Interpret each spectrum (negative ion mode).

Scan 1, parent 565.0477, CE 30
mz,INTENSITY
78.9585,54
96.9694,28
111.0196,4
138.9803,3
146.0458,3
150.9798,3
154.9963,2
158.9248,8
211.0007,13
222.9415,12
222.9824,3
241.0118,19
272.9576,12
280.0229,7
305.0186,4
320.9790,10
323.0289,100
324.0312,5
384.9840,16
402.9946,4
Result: Neutral formula C15H24N2O17P2 ([M-H]-); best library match Uridine diphosphate glucose, SMILES O=c1nc(O)ccn1C1OC(COP(=O)(O)OP(=O)(O)OC2OC(CO)C(O)C(O)C2O)C(O)C1O. A positional isomer or stereoisomer could give the same spectrum. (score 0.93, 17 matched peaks). Retention 57 s.
Assigned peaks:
402.9946: C9H13N2O12P2- (C6H10O5 lost)
384.9840: C9H11N2O11P2- (C6H12O6 lost)
305.0186: C7H15O9P2-
280.0229: C8H11NO8P-
241.0118: C6H10O8P-
211.0007: C5H8O7P-
150.9798: C3H4O5P-
138.9803: C2H4O5P-
111.0196: C4H3N2O2-
96.9694: H2O4P-
78.9585: O3P-

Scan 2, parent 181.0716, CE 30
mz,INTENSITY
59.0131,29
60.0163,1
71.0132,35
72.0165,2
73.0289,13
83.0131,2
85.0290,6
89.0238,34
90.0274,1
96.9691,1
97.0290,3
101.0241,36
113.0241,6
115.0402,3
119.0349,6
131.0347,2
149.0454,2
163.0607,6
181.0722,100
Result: Level 3: C6H14O6 | [M-H]- | Mannitol or isomer | OCC(O)C(O)C(O)C(O)CO Stereochemistry is not determined. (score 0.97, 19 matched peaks). Retention 58 s.
Assigned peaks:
181.0722: C6H13O6- precursor
163.0607: C6H11O5- (H2O lost)
149.0454: C5H9O5- (CH4O lost)
131.0347: C5H7O4- (CH6O2 lost)
119.0349: C4H7O4- (C2H6O2 lost)
115.0402: C5H7O3- (CH6O3 lost)
113.0241: C5H5O3- (CH8O3 lost)
101.0241: C4H5O3- (C2H8O3 lost)
97.0290: C5H5O2- (CH8O4 lost)
89.0238: C3H5O3- (C3H8O3 lost)
85.0290: C4H5O2- (C2H8O4 lost)
83.0131: C4H3O2- (C2H10O4 lost)
73.0289: C3H5O2- (C3H8O4 lost)
71.0132: C3H3O2- (C3H10O4 lost)
59.0131: C2H3O2- (C4H10O4 lost)

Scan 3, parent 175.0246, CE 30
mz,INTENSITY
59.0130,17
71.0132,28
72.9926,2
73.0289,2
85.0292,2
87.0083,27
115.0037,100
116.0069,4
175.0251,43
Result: [M-H]- of Ascorbic acid (C6H8O6); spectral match. O=C1OC(C(O)CO)C(O)=C1O The isomer OCC(O)c1oc(O)c(O)c1O fits about as well. Retention 64 s.
Assigned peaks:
175.0251: C6H7O6- precursor
115.0037: C4H3O4- (C2H4O2 lost)
87.0083: C3H3O3- (C3H4O3 lost)
85.0292: C4H5O2- (C2H2O4 lost)
73.0289: C3H5O2- (C3H2O4 lost)
72.9926: C2HO3- (C4H6O3 lost)
71.0132: C3H3O2- (C3H4O4 lost)
59.0130: C2H3O2- (C4H4O4 lost)

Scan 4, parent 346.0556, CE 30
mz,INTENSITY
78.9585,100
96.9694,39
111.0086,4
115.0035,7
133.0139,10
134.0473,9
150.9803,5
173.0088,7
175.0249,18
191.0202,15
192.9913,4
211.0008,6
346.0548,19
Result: C10H14N5O7P, seen as [M-H]-. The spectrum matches adenosine 5'-monophosphate, O=P(O)(O)OCC1OC(n2cnc3c(N)ncnc32)C(O)C1O (MSI level 2). The isomer 3'-AMP (Nc1ncnc2c1ncn2C1OC(CO)C(OP(=O)(O)O)C1O) fits about as well. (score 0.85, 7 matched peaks). Retention 66 s.
Assigned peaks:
346.0548: C10H13N5O7P- precursor
211.0008: C5H8O7P- (C5H5N5 lost)
150.9803: C3H4O5P- (C7H9N5O2 lost)
134.0473: C5H4N5-
96.9694: H2O4P-
78.9585: O3P-

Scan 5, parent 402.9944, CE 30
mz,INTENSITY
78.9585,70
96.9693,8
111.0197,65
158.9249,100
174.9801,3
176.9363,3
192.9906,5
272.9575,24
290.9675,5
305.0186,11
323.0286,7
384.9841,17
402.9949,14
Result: [M-H]-, C9H14N2O12P2, O=c1ccn(C2OC(COP(=O)(O)OP(=O)(O)O)C(O)C2O)c(=O)[nH]1, Uridine 5'-diphosphate [level 2]. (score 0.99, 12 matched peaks). Retention 68 s.
Assigned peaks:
402.9949: C9H13N2O12P2- precursor
384.9841: C9H11N2O11P2- (H2O lost)
323.0286: C9H12N2O9P- (piece *OP(=O)(O)OCC1OC(n2ccc(=O)[nH]c2=O)C(O)C1O)
290.9675: C5H9O10P2- (piece *C1OC(COP(=O)(O)OP(=O)(O)O)C(O)C1O)
272.9575: C5H7O9P2- (C4H6N2O3 lost)
192.9906: C5H6O6P-
174.9801: C5H4O5P-
111.0197: C4H3N2O2- (piece *n1ccc(=O)[nH]c1=O)
96.9693: H2O4P- dihydrogen phosphate
78.9585: O3P- metaphosphate

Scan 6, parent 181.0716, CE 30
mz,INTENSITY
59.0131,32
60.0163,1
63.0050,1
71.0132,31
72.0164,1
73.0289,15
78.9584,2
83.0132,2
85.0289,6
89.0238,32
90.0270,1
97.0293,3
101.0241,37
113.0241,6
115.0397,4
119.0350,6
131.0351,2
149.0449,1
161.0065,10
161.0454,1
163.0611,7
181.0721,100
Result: [M-H]- of C6H14O6. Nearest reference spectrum Mannitol, OCC(O)C(O)C(O)C(O)CO; the fit is partial, so an isomer is as likely. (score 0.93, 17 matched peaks). Retention 68 s.
Assigned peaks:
181.0721: C6H13O6- precursor
163.0611: C6H11O5- (H2O lost)
149.0449: C5H9O5- (CH4O lost)
131.0351: C5H7O4- (CH6O2 lost)
119.0350: C4H7O4- (C2H6O2 lost)
115.0397: C5H7O3- (CH6O3 lost)
113.0241: C5H5O3- (CH8O3 lost)
101.0241: C4H5O3- (C2H8O3 lost)
97.0293: C5H5O2- (CH8O4 lost)
89.0238: C3H5O3- (C3H8O3 lost)
85.0289: C4H5O2- (C2H8O4 lost)
83.0132: C4H3O2- (C2H10O4 lost)
73.0289: C3H5O2- (C3H8O4 lost)
71.0132: C3H3O2- (C3H10O4 lost)
59.0131: C2H3O2- (C4H10O4 lost)

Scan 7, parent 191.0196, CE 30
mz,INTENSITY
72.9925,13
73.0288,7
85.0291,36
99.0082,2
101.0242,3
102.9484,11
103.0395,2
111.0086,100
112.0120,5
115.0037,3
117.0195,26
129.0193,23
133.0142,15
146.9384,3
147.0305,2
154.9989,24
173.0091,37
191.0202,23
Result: Level 2: Isocitric acid | C6H8O7 | [M-H]- | O=C(O)CC(C(=O)O)C(O)C(=O)O A positional isomer or stereoisomer could give the same spectrum. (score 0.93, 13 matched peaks). Retention 76 s.
Assigned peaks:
191.0202: C6H7O7- precursor
173.0091: C6H5O6- (H2O lost)
147.0305: C5H7O5- (CO2 lost)
129.0193: C5H5O4- (CH2O3 lost)
117.0195: C4H5O4- (piece *C(CC(=O)O)C(=O)O)
111.0086: C5H3O3- (CH4O4 lost)
103.0395: C4H7O3- (C2O4 lost)
101.0242: C4H5O3- (C2H2O4 lost)
99.0082: C4H3O3- (C2H4O4 lost)
85.0291: C4H5O2- (C2H2O5 lost)
73.0288: C3H5O2- (C3H2O5 lost)
72.9925: C2HO3- (C4H6O4 lost)

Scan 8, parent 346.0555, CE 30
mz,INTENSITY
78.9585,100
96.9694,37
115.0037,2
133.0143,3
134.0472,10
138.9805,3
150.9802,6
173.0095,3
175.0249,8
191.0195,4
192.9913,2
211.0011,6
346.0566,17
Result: Neutral formula C10H14N5O7P ([M-H]-); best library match adenosine 5'-monophosphate, SMILES Nc1ncnc2c1ncn2C1OC(COP(=O)(O)O)C(O)C1O. Ambiguous: 2'-Deoxyguanosine 5'-monophosphate (Nc1nc(=O)c2ncn(C3CC(O)C(COP(=O)(O)O)O3)c2[nH]1) fits too. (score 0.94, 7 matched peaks). Retention 77 s.
Assigned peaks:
346.0566: C10H13N5O7P- precursor
211.0011: C5H8O7P- (C5H5N5 lost)
150.9802: C3H4O5P- (C7H9N5O2 lost)
134.0472: C5H4N5-
96.9694: H2O4P-
78.9585: O3P-

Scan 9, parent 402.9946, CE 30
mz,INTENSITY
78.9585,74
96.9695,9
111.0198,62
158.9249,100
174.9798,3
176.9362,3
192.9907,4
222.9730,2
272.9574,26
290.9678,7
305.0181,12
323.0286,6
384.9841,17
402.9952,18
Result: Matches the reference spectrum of Uridine 5'-diphosphate. Formula C9H14N2O12P2, ion [M-H]-, structure c1(=O)[nH]c(=O)ccn1C1OC(COP(=O)(O)OP(=O)(O)O)C(O)C1O. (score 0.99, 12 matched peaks). Retention 79 s.
Assigned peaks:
402.9952: C9H13N2O12P2- precursor
384.9841: C9H11N2O11P2- (H2O lost)
323.0286: C9H12N2O9P- (piece *OP(=O)(O)OCC1OC(n2ccc(=O)[nH]c2=O)C(O)C1O)
305.0181: C9H10N2O8P- (piece *P(=O)(O)OCC1OC(n2ccc(=O)[nH]c2=O)C(O)C1O)
290.9678: C5H9O10P2- (piece *C1OC(COP(=O)(O)OP(=O)(O)O)C(O)C1O)
272.9574: C5H7O9P2- (C4H6N2O3 lost)
192.9907: C5H6O6P-
174.9798: C5H4O5P-
111.0198: C4H3N2O2- (piece *n1ccc(=O)[nH]c1=O)
96.9695: H2O4P- dihydrogen phosphate
78.9585: O3P- metaphosphate

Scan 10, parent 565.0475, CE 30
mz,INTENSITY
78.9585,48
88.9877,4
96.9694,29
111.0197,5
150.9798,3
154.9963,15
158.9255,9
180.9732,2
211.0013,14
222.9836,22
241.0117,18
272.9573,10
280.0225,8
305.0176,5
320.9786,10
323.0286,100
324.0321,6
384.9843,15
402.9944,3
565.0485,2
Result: Uridine diphosphate glucose, C15H24N2O17P2, [M-H]-, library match (level 2). SMILES O=c1nc(O)ccn1C1OC(COP(=O)(O)OP(=O)(O)OC2OC(CO)C(O)C(O)C2O)C(O)C1O A positional isomer or stereoisomer could give the same spectrum. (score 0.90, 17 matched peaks). Retention 79 s.
Assigned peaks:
565.0485: C15H23N2O17P2- precursor
402.9944: C9H13N2O12P2- (C6H10O5 lost)
384.9843: C9H11N2O11P2- (C6H12O6 lost)
323.0286: C9H12N2O9P-
320.9786: C6H11O11P2-
305.0176: C9H10N2O8P-
280.0225: C8H11NO8P-
241.0117: C6H10O8P-
211.0013: C5H8O7P-
150.9798: C3H4O5P-
111.0197: C4H3N2O2-
96.9694: H2O4P-
78.9585: O3P-

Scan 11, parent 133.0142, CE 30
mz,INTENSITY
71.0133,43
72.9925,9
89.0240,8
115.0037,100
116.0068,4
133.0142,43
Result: [M-H]-, C4H6O5, O=C(O)CC(O)C(=O)O, Malic acid [level 2]. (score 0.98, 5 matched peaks). Retention 80 s.
Assigned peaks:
133.0142: C4H5O5- precursor
115.0037: C4H3O4- (H2O lost)
89.0240: C3H5O3- (CO2 lost)
72.9925: C2HO3- (C2H4O2 lost)
71.0133: C3H3O2- (CH2O3 lost)

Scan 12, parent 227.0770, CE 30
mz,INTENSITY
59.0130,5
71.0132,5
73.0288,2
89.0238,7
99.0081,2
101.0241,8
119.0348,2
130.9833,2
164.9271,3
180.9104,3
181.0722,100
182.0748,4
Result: Formula C6H14O6, ion [M+HCOO]-. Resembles Mannitol (OCC(O)C(O)C(O)C(O)CO) but not peak for peak; possibly an isomer. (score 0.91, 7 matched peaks). Retention 87 s.
Assigned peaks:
181.0722: C6H13O6- (CH2O2 lost)
119.0348: C4H7O4- (C3H8O4 lost)
101.0241: C4H5O3- (C3H10O5 lost)
89.0238: C3H5O3- (C4H10O5 lost)
71.0132: C3H3O2- (C4H12O6 lost)
59.0130: C2H3O2- (C5H12O6 lost)

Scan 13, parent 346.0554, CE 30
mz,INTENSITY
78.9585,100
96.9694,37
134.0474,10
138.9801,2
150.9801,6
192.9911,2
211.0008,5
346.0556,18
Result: C10H14N5O7P, seen as [M-H]-. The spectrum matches adenosine 5'-monophosphate, Nc1ncnc2c1ncn2C1OC(COP(=O)(O)O)C(O)C1O (MSI level 2). Alternative with the same formula: 2'-Deoxyguanosine 5'-monophosphate (Nc1nc(=O)c2ncn(C3CC(O)C(COP(=O)(O)O)O3)c2[nH]1). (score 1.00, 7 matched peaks). Retention 88 s.
Assigned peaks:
346.0556: C10H13N5O7P- precursor
211.0008: C5H8O7P- (C5H5N5 lost)
150.9801: C3H4O5P- (C7H9N5O2 lost)
138.9801: C2H4O5P-
134.0474: C5H4N5-
96.9694: H2O4P-
78.9585: O3P-

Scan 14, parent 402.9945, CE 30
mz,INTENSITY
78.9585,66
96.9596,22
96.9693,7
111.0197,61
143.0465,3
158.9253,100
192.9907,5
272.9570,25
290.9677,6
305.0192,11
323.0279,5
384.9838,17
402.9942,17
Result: Uridine 5'-diphosphate, C9H14N2O12P2, [M-H]-, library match (level 2). SMILES O=c1ccn(C2OC(COP(=O)(O)OP(=O)(O)O)C(O)C2O)c(=O)[nH]1. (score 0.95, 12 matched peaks). Retention 89 s.
Assigned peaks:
402.9942: C9H13N2O12P2- precursor
384.9838: C9H11N2O11P2- (H2O lost)
323.0279: C9H12N2O9P- (piece *OP(=O)(O)OCC1OC(n2ccc(=O)[nH]c2=O)C(O)C1O)
290.9677: C5H9O10P2- (piece *C1OC(COP(=O)(O)OP(=O)(O)O)C(O)C1O)
272.9570: C5H7O9P2- (C4H6N2O3 lost)
192.9907: C5H6O6P-
111.0197: C4H3N2O2- (piece *n1ccc(=O)[nH]c1=O)
96.9693: H2O4P- dihydrogen phosphate
78.9585: O3P- metaphosphate

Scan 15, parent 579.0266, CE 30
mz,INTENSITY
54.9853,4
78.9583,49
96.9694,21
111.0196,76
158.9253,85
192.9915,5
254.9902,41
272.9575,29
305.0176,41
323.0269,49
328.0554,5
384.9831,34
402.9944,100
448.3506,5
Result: Putatively Uridine 5'-diphosphoglucuronic acid (C15H22N2O18P2, [M-H]-): O=C(O)C1OC(OP(=O)(O)OP(=O)(O)OCC2OC(n3ccc(=O)[nH]c3=O)C(O)C2O)C(O)C(O)C1O Regioisomers cannot be ruled out by MS2. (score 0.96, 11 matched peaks). Retention 90 s.
Assigned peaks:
402.9944: C9H13N2O12P2- (C6H8O6 lost)
384.9831: C9H11N2O11P2- (C6H10O7 lost)
323.0269: C13H9NO9-•
305.0176: C9H10N2O8P-
254.9902: C6H8O9P-
111.0196: C4H3N2O2-
96.9694: H2O4P-
78.9583: O3P-

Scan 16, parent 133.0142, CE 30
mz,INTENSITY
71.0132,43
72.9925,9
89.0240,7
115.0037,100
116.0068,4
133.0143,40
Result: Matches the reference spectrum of Malic acid. Formula C4H6O5, ion [M-H]-, structure O=C(O)CC(O)C(=O)O. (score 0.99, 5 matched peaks). Retention 91 s.
Assigned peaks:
133.0143: C4H5O5- precursor
115.0037: C4H3O4- (H2O lost)
89.0240: C3H5O3- (CO2 lost)
72.9925: C2HO3- (C2H4O2 lost)
71.0132: C3H3O2- (CH2O3 lost)

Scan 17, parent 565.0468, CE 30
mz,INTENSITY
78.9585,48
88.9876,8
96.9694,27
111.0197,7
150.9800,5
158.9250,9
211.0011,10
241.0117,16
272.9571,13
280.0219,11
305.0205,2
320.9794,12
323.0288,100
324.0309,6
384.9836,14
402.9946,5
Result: Neutral formula C15H24N2O17P2 ([M-H]-); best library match Uridine diphosphate glucose, SMILES C1(O)C(COP(=O)(O)OP(=O)(O)OC2OC(CO)C(O)C(O)C2O)OC(n2ccc(O)nc2=O)C1O. Stereochemistry is not determined. Retention 92 s.
Assigned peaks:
402.9946: C9H13N2O12P2- (C6H10O5 lost)
384.9836: C9H11N2O11P2- (C6H12O6 lost)
280.0219: C8H11NO8P-
241.0117: C6H10O8P-
211.0011: C5H8O7P-
150.9800: C3H4O5P-
111.0197: C4H3N2O2-
96.9694: H2O4P-
78.9585: O3P-

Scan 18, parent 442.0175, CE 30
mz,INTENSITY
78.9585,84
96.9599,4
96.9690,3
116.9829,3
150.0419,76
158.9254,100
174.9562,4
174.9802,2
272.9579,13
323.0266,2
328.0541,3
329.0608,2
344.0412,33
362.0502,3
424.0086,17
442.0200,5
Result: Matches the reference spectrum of Guanosine diphosphate. Formula C10H15N5O11P2, ion [M-H]-, structure C(OP(=O)(O)OP(=O)(O)O)C1OC(n2cnc3c(=O)[nH]c(N)nc32)C(O)C1O. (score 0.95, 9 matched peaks). Retention 92 s.
Assigned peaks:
442.0200: C10H14N5O11P2- precursor
362.0502: C10H13N5O8P- (piece *OP(=O)(O)OCC1OC(n2cnc3c(=O)[nH]c(N)nc32)C(O)C1O)
150.0419: C5H4N5O- (piece *n1cnc2c(=O)[nH]c(N)nc21)
96.9690: H2O4P- dihydrogen phosphate
78.9585: O3P- metaphosphate

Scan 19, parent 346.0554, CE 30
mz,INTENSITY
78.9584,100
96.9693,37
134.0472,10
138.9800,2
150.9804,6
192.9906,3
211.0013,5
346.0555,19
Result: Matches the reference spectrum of adenosine 5'-monophosphate. Formula C10H14N5O7P, ion [M-H]-, structure C1(n2cnc3c(N)ncnc32)OC(COP(=O)(O)O)C(O)C1O. Could also be 2'-Deoxyguanosine 5'-monophosphate (Nc1nc(=O)c2ncn(C3CC(O)C(COP(=O)(O)O)O3)c2[nH]1). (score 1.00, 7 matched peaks). Retention 99 s.
Assigned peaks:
346.0555: C10H13N5O7P- precursor
192.9906: C5H6O6P- (C5H7N5O lost)
138.9800: C2H4O5P-
134.0472: C5H4N5-
96.9693: H2O4P-
78.9584: O3P-

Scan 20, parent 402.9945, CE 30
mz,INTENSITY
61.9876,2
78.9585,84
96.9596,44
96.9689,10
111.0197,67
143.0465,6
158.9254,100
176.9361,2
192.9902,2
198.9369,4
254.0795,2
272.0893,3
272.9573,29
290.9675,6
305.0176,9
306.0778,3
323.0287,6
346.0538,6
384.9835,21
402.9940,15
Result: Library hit: Uridine 5'-diphosphate; C9H14N2O12P2; [M-H]-; O=c1ccn(C2OC(COP(=O)(O)OP(=O)(O)O)C(O)C2O)c(=O)[nH]1. Isomers are not excluded. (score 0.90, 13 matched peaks). Retention 100 s.
Assigned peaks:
402.9940: C9H13N2O12P2- precursor
384.9835: C9H11N2O11P2- (H2O lost)
323.0287: C9H12N2O9P- (piece *OP(=O)(O)OCC1OC(n2ccc(=O)[nH]c2=O)C(O)C1O)
305.0176: C9H10N2O8P- (piece *P(=O)(O)OCC1OC(n2ccc(=O)[nH]c2=O)C(O)C1O)
290.9675: C5H9O10P2- (piece *C1OC(COP(=O)(O)OP(=O)(O)O)C(O)C1O)
272.9573: C5H7O9P2- (C4H6N2O3 lost)
192.9902: C5H6O6P-
111.0197: C4H3N2O2- (piece *n1ccc(=O)[nH]c1=O)
96.9689: H2O4P- dihydrogen phosphate
78.9585: O3P- metaphosphate

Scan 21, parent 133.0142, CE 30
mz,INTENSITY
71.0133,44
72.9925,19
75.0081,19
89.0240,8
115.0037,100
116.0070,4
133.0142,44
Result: Malic acid, C4H6O5, [M-H]-, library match (level 2). SMILES O=C(O)CC(O)C(=O)O. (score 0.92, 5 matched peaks). Retention 102 s.
Assigned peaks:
133.0142: C4H5O5- precursor
115.0037: C4H3O4- (H2O lost)
89.0240: C3H5O3- (CO2 lost)
72.9925: C2HO3- (C2H4O2 lost)
71.0133: C3H3O2- (CH2O3 lost)

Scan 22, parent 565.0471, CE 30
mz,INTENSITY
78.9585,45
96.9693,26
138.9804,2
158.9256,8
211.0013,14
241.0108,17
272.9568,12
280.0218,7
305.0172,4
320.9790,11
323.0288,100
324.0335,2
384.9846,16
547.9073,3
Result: C15H24N2O17P2, seen as [M-H]-. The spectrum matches Uridine diphosphate glucose, O=c1nc(O)ccn1C1OC(COP(=O)(O)OP(=O)(O)OC2OC(CO)C(O)C(O)C2O)C(O)C1O (MSI level 2). Stereochemistry is not determined. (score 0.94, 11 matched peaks). Retention 103 s.
Assigned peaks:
384.9846: C9H11N2O11P2- (C6H12O6 lost)
280.0218: C8H11NO8P-
272.9568: C5H7O9P2-
241.0108: C6H10O8P-
211.0013: C5H8O7P-
96.9693: H2O4P-
78.9585: O3P-

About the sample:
Organism or sample type: Zea mays
MS platform: Thermo Q Exactive Orbitrap
Treatment: control temperature (normal day / normal night)
Material: Maize kernel
Time: 16 days after pollination
Method: negative mode
Sample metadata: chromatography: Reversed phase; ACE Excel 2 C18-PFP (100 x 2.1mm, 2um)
Project: 2014 Biotron Experiment Metabolites
